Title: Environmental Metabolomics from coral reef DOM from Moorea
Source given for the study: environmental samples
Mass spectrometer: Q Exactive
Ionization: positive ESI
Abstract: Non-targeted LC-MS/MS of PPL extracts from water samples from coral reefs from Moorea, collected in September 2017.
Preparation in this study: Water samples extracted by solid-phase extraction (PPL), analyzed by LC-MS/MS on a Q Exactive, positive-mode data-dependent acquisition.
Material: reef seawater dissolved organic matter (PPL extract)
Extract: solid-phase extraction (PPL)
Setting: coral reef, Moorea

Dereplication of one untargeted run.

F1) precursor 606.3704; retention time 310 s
85.065 : 8.5 = C5H9O+
87.044 : 22.4 = C4H7O2+
89.060 : 85.1 = C4H9O2+
99.044 : 17.5 = C5H7O2+
103.039 : 9.3 = C4H7O3+
117.055 : 14.8 = C5H9O3+
127.076 : 100.0 = C7H11O2+
131.070 : 7.2 = C6H11O3+
133.086 : 66.5
157.086 : 44.0 = C8H13O3+
177.112 : 16.4
201.112 : 19.2 = C10H17O4+
245.138 : 7.1 = C12H21O5+
571.334 : 17.5 = C26H51O13+ (loss of H2O + NH3)
Assignment: C26H56NO14+; most likely C26H52O14 as [M+NH4]+. No structure assigned.

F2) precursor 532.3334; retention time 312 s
81.070 : 12.8 = C6H9+
87.044 : 21.7 = C4H7O2+
89.060 : 100.0 = C4H9O2+
99.044 : 77.3 = C5H7O2+
99.080 : 34.7 = C6H11O+
117.055 : 32.5 = C5H9O3+
133.086 : 65.7
134.089 : 9.4
143.107 : 17.2 = C8H15O2+
145.086 : 13.0 = C7H13O3+
161.081 : 7.6 = C7H13O4+
177.112 : 15.2
187.133 : 8.8 = C10H19O3+
515.307 : 9.2 = C23H47O12+ (loss of NH3)
Assignment: C23H50NO12+; most likely C23H46O12 as [M+NH4]+. No structure assigned.

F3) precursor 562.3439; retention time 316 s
81.070 : 11.0 = C6H9+
87.044 : 48.5 = C4H7O2+
89.060 : 100.0 = C4H9O2+
99.044 : 46.8 = C5H7O2+
99.081 : 30.0 = C6H11O+
103.039 : 62.0 = C4H7O3+
113.024 : 16.7 = C5H5O3+
117.055 : 15.4 = C5H9O3+
131.070 : 19.1 = C6H11O3+
133.086 : 77.7
143.107 : 14.0 = C8H15O2+
147.065 : 16.4 = C6H11O4+
177.112 : 18.3
191.092 : 21.4 = C8H15O5+
Assignment: C24H52NO13+; most likely C24H48O13 as [M+NH4]+. No structure assigned.

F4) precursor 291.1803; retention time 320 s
77.060 : 8.3 = C3H9O2+
81.070 : 3.6
85.065 : 11.9 = C5H9O+
87.044 : 100.0 = C4H7O2+
89.060 : 37.9 = C4H9O2+
99.044 : 3.9
99.081 : 6.3 = C6H11O+ (loss of C8H16O5)
103.075 : 16.1 = C5H11O2+ (loss of C9H16O4)
115.076 : 14.0 = C6H11O2+ (loss of C8H16O4)
129.091 : 6.3 = C7H13O2+ (loss of C7H14O4)
131.070 : 6.0 = C6H11O3+ (loss of C8H16O3)
133.086 : 17.2
141.091 : 10.2 = C8H13O2+ (loss of C6H14O4)
163.097 : 34.7 = C7H15O4+ (loss of C7H12O2)
Assignment: C14H27O6+; most likely C14H26O6 as [M+H]+. No structure assigned.
Candidates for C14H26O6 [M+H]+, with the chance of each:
- C=CCOCCOCCOCCOCCOCC1CO1 (0.32)
- 18-methylidene-1,4,7,10,13,16-hexaoxacyclononadecane, C=C1COCCOCCOCCOCCOCCOC1 (0.03)
- something else (0.65)

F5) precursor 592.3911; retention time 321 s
81.070 : 5.9
87.044 : 15.9 = C4H7O2+
89.060 : 100.0 = C4H9O2+
99.044 : 9.0
99.081 : 25.2
131.070 : 4.6 = C6H11O3+
133.086 : 75.4
143.107 : 6.2
177.112 : 20.7
195.123 : 4.0
231.159 : 3.5
239.149 : 4.7
283.175 : 4.4
575.365 : 18.4 = C26H55O13+ (loss of NH3)
Assignment: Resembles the [M+NH4]+ spectrum of dodecaethylene glycol (OCCOCCOCCOCCOCCOCCOCCOCCOCCOCCOCCOCCO, m/z 564.3590); the precursor differs by +C2H4. That gives C26H54O13 ([M+NH4]+). The scaffold is a hypothesis.

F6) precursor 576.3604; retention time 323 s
81.070 : 9.3 = C6H9+
87.044 : 17.1 = C4H7O2+
89.060 : 52.8 = C4H9O2+
99.044 : 100.0 = C5H7O2+
99.081 : 20.1 = C6H11O+
117.055 : 21.7 = C5H9O3+
131.071 : 3.1
133.086 : 39.7
143.107 : 16.2 = C8H15O2+
161.081 : 8.7 = C7H13O4+
177.112 : 8.0
187.133 : 6.0 = C10H19O3+
215.128 : 5.5 = C11H19O4+
559.335 : 6.6
Assignment: C25H54NO13+; most likely C25H50O13 as [M+NH4]+. No structure assigned.

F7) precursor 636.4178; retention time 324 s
81.070 : 12.0 = C6H9+
85.065 : 3.4
87.044 : 24.1 = C4H7O2+
89.060 : 100.0 = C4H9O2+
99.044 : 7.8 = C5H7O2+
99.081 : 24.0 = C6H11O+
131.071 : 5.9 = C6H11O3+
133.086 : 63.4
141.091 : 5.0 = C8H13O2+
143.107 : 22.3 = C8H15O2+
175.097 : 3.5
177.113 : 16.0
187.133 : 6.5 = C10H19O3+
619.391 : 15.3 = C28H59O14+ (loss of NH3)
Assignment: C28H62NO14+; most likely C28H58O14 as [M+NH4]+. No structure assigned.

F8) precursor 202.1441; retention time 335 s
79.055 : 6.1 = C6H7+ (loss of C4H13NO3)
83.086 : 10.3 = C6H11+ (loss of C4H9NO3)
93.070 : 4.6 = C7H9+ (loss of C3H11NO3)
97.101 : 32.7 = C7H13+ (loss of C3H7NO3)
107.086 : 29.6 = C8H11+ (loss of C2H9NO3)
124.112 : 9.0 = C8H14N+ (loss of C2H6O3)
125.096 : 48.2 = C8H13O+ (loss of C2H7NO2)
135.081 : 25.1 = C9H11O+ (loss of CH9NO2)
142.123 : 13.2 = C8H16NO+ (loss of C2H4O2)
152.107 : 8.1 = C9H14NO+ (loss of CH6O2)
153.091 : 20.2 = C9H13O2+ (loss of CH7NO)
170.118 : 100.0 = C9H16NO2+ (loss of CH4O)
171.102 : 3.2
184.170 : 5.5
Assignment: C10H20NO3+; most likely C10H19NO3 as [M+H]+. No structure assigned.
Candidates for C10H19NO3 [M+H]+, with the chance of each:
- methyl 9-amino-9-oxononanoate, COC(=O)CCCCCCCC(N)=O (0.42)
- 10-amino-10-oxodecanoic acid, NC(=O)CCCCCCCCC(=O)O (0.03)
- 8-amino-3,6-dimethyl-8-oxooctanoic acid, CC(CCC(C)CC(=O)O)CC(N)=O (0.03)
- something else (0.52)
